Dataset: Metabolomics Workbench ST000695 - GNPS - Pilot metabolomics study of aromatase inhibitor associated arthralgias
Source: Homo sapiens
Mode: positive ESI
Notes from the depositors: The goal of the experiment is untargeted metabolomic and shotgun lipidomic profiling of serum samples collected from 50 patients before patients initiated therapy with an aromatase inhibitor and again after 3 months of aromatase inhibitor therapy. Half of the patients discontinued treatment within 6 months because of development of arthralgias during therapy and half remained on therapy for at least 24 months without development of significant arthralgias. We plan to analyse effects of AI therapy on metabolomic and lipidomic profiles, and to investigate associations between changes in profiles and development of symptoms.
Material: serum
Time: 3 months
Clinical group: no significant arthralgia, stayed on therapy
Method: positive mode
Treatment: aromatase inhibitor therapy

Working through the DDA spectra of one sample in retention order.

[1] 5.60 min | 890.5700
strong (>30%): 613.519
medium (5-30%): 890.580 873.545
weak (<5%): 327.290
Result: Peaks explained: 873.545 C46H82O13P+, 613.519 C40H69O4+, 327.290 C20H39O3+. C46H85NO13P+; most likely C46H81O13P as [M+NH4]+. No structure assigned.

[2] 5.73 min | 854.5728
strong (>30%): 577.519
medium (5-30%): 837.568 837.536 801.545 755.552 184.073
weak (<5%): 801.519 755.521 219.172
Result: Level 3: PI 34:1 | C43H81O13P | [M+NH4]+.

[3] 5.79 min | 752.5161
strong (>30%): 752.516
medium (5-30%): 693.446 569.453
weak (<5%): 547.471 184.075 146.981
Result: Assigned ions: 693.446 C37H67NaO8P+, 184.075 C12H10NO+, 146.981 C2H5NaO4P+. C40H76NNaO8P+; most likely C40H76NO8P as [M+Na]+. No structure assigned. Likely class: Glycerophospholipids.

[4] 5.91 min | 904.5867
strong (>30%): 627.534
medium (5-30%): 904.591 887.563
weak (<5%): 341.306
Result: Assigned ions: 887.563 C47H84O13P+, 627.534 C41H71O4+, 341.306 C21H41O3+. C47H87NO13P+; most likely C47H83O13P as [M+NH4]+. No structure assigned. Likely class: Glycerophospholipids.

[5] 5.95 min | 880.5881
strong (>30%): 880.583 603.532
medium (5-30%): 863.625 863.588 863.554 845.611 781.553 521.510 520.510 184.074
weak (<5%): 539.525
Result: PI 36:2, C45H83O13P, [M+NH4]+; phosphatidylinositol by its class-specific fragments.

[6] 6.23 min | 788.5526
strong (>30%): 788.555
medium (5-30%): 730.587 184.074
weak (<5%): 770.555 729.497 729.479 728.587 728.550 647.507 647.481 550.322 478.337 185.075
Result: Fragments: 770.555 C46H77NO6P+, 647.481 C39H68O5P+, 184.074 C5H15NO4P+. Lipid: PC O-38:8 (C46H78NO7P, [M+H]+).

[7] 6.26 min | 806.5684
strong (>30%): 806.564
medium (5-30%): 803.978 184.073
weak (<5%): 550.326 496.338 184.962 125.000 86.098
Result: Peaks explained: 184.073 C5H15NO4P+, 125.000 C2H6O4P+. phosphatidylcholine; PC 38:6; C46H80NO8P; [M+H]+.

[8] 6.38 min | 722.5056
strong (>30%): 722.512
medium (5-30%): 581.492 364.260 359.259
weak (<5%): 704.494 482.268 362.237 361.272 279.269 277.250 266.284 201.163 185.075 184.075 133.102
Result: The ion is C41H73NO7P+.

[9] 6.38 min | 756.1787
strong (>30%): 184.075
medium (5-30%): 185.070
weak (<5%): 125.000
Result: Unknown.

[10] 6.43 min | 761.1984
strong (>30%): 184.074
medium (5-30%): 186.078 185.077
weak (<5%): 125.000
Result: No annotation.

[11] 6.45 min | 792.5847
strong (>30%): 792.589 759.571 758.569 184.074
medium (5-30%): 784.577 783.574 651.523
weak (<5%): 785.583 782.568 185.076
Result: ether phosphatidylcholine; PC O-38:6; C46H82NO7P; [M+H]+.

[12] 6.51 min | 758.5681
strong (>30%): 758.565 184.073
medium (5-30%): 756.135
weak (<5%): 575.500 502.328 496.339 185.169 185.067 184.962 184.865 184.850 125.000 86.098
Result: Peaks explained: 184.073 C5H15NO4P+, 125.000 C2H6O4P+. Level 3: PC 34:2 | C42H80NO8P | [M+H]+.

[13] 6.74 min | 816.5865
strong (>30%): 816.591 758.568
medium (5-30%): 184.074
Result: C48H83NO7P+; most likely C48H82NO7P as [M+H]+. No structure assigned. Likely class: Glycerophospholipids.

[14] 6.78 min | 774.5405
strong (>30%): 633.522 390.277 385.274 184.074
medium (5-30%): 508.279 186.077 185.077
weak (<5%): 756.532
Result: Fragments: 390.277 C20H41NO4P+, 184.074 C5H15NO4P+. The ion is C45H77NO7P+.

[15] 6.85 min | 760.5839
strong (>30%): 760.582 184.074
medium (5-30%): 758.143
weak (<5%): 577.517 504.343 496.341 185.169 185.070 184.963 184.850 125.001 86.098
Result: Main product ions: 496.341 C24H51NO7P+, 184.074 C5H15NO4P+, 125.001 C2H6O4P+. phosphatidylcholine; PC 34:1; C42H82NO8P; [M+H]+. Sum composition; the individual chains are not resolved.

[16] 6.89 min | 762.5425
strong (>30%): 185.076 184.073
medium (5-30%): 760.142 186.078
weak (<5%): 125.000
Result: ether phosphatidylcholine; PC O-36:7; C44H76NO7P; [M+H]+. Sum composition; the individual chains are not resolved.

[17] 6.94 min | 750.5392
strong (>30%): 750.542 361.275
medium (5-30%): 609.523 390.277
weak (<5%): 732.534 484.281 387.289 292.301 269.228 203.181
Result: Peaks explained: 390.277 C20H41NO4P+, 387.289 C25H39O3+, 361.275 C23H37O3+. C43H77NO7P+; most likely C43H76NO7P as [M+H]+. No structure assigned. Likely class: Glycerophospholipids.

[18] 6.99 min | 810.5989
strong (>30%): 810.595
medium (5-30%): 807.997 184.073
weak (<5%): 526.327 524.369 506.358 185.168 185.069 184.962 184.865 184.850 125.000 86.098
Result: PC 38:4, C46H84NO8P, [M+H]+; phosphatidylcholine by its class-specific fragments.

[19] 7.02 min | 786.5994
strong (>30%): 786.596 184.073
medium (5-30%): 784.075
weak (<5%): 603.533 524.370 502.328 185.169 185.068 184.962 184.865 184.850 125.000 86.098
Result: Assigned ions: 184.073 C5H15NO4P+, 125.000 C2H6O4P+. Level 3: PC 36:2 | C44H84NO8P | [M+H]+.

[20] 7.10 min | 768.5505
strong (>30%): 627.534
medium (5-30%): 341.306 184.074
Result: Fragments: 627.534 C41H71O4+, 184.074 C5H15NO4P+. The ion is C43H79NO8P+.

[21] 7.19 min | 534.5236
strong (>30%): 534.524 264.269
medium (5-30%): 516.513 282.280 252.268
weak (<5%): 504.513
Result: Main product ions: 516.513 C35H66NO+, 282.280 C18H36NO+, 264.269 C18H34N+, 252.268 C17H34N+. The ion is C35H68NO2+.

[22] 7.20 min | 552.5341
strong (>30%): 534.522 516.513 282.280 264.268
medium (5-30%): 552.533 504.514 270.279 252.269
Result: Head-group and chain ions give ceramide: Cer 18:1;O2/17:0, C35H69NO3, [M+H]+.

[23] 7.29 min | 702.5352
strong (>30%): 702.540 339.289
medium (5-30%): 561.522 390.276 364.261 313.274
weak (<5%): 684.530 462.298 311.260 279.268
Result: Fragment formulas: 364.261 C18H39NO4P+, 339.289 C21H39O3+. C39H77NO7P+; most likely C39H76NO7P as [M+H]+. No structure assigned.

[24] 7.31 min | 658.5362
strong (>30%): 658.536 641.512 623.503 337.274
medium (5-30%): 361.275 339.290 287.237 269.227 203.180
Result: Main product ions: 641.512 C41H69O5+, 623.503 C41H67O4+, 337.274 C21H37O3+. Fragments are those of a diacylglycerol. Mass fits DG 18:2_20:4, C41H68O5, as [M+NH4]+. Double-bond positions are not determined.

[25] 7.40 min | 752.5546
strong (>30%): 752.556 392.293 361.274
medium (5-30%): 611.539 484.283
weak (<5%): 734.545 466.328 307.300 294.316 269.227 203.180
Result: Main product ions: 611.539 C41H71O3+, 484.283 C25H43NO6P+, 392.293 C20H43NO4P+, 361.274 C23H37O3+. [M+H]+ of PE O-38:5, C43H78NO7P.

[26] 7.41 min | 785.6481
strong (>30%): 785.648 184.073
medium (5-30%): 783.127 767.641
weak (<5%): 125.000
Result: Main product ions: 767.641 C45H88N2O5P+, 184.073 C5H15NO4P+, 125.000 C2H6O4P+. Fragments are those of a sphingomyelin. Mass fits SM 40:2;O2, C45H89N2O6P, as [M+H]+.

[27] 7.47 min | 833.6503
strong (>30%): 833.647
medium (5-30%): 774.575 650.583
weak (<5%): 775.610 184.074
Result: [M+Na]+ of SM 42:3;O2, C47H91N2O6P.

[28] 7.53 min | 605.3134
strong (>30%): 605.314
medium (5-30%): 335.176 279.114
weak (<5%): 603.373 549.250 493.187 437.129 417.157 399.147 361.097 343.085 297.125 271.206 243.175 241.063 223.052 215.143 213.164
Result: Main product ions: 271.206 C19H27O+, 243.175 C17H23O+, 215.143 C15H19O+, 213.164 C16H21+. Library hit: Bis (2,4-di-tert-butylphenyl) pentaerythritol diphosphite; C33H50O6P2; [M+H]+; CC(C)(C)c1ccc(OP2OCC3(CO2)COP(Oc2ccc(C(C)(C)C)cc2C(C)(C)C)OC3)c(C(C)(C)C)c1.

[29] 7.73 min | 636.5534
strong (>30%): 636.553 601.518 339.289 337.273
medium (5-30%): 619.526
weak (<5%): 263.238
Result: Peaks explained: 601.518 C39H69O4+, 339.289 C21H39O3+, 337.273 C21H37O3+. Fragments are those of a diacylglycerol. Mass fits DG 18:1_18:2, C39H70O5, as [M+NH4]+.
